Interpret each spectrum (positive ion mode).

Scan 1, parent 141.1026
56.9427 <68>,
70.0655 <73> = C4H8N+ loss of C3H5NO,
82.0653 <188> = C5H8N+ loss of C2H5NO,
84.0810 <46> = C5H10N+ loss of C2H3NO,
85.0763 <134> = C4H9N2+ loss of C3H4O,
97.9686 <45>,
98.0603 <119> = C5H8NO+ loss of C2H5N,
99.0918 <1000> = C5H11N2+ loss of C2H2O,
100.0759 <62> = C5H10NO+ loss of C2H3N,
110.0604 <107> = C6H8NO+ loss of CH5N,
113.9641 <180>,
124.0759 <101> = C7H10NO+ loss of NH3,
141.1027 <99> = precursor
-> Ion formula C7H13N2O+; adduct and structure open. Confidence 0.99. It comes off at 0.6 min.

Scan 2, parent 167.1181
68.0498 <44> = C4H6N+ loss of C5H9NO,
70.0655 <480> = C4H8N+ loss of C5H7NO,
81.0701 <72> = C6H9+ loss of C3H6N2O,
82.0655 <62> = C5H8N+ loss of C4H7NO,
84.0809 <60> = C5H10N+ loss of C4H5NO,
86.0603 <52> = C4H8NO+ loss of C5H7N,
94.0289 <1000> = C5H4NO+ loss of C4H11N,
100.0395 <52>,
109.0653 <188> = C7H9O+ loss of C2H6N2,
110.0605 <145> = C6H8NO+ loss of C3H7N,
111.0441 <78>,
113.0711 <42> = C5H9N2O+ loss of C4H6,
123.0806 <85> = C8H11O+ loss of CH4N2,
124.0761 <215> = C7H10NO+ loss of C2H5N,
124.1121 <55> = C8H14N+ loss of HNCO,
127.0870 <344> = C6H11N2O+ loss of C3H4,
138.0551 <48>,
141.1024 <111> = C7H13N2O+ loss of C2H2,
151.0864 <155> = C8H11N2O+ loss of CH4,
151.1233 <70>,
152.0710 <198>,
152.1073 <86>
-> C9H15N2O+; most likely C9H14N2O as [M+H]+. No structure assigned. Confidence 0.90. It comes off at 0.6 min.

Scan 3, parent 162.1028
64.0605 <18>,
70.0654 <20> = C4H8N+ loss of C5H4N2,
72.0809 <31>,
81.0449 <29> = C4H5N2+ loss of C5H7N,
95.0604 <89> = C5H7N2+ loss of C4H5N,
105.0336 <40>,
114.0546 <19>,
135.0919 <19> = C8H11N2+ loss of HCN,
145.0764 <25> = C9H9N2+ loss of NH3,
146.0608 <20>,
162.1026 <1000> = precursor
-> Ion formula C9H12N3+; adduct and structure open. Confidence 0.99. It comes off at 0.7 min.

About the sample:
Organism: Homo sapiens
Instrument: Q Exactive
Treatment: hydrogen peroxide bleaching
Method: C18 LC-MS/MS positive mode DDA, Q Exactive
Material: tooth crown (enamel and dentin)
Project: phase 3 300 human teeth samples
Keywords: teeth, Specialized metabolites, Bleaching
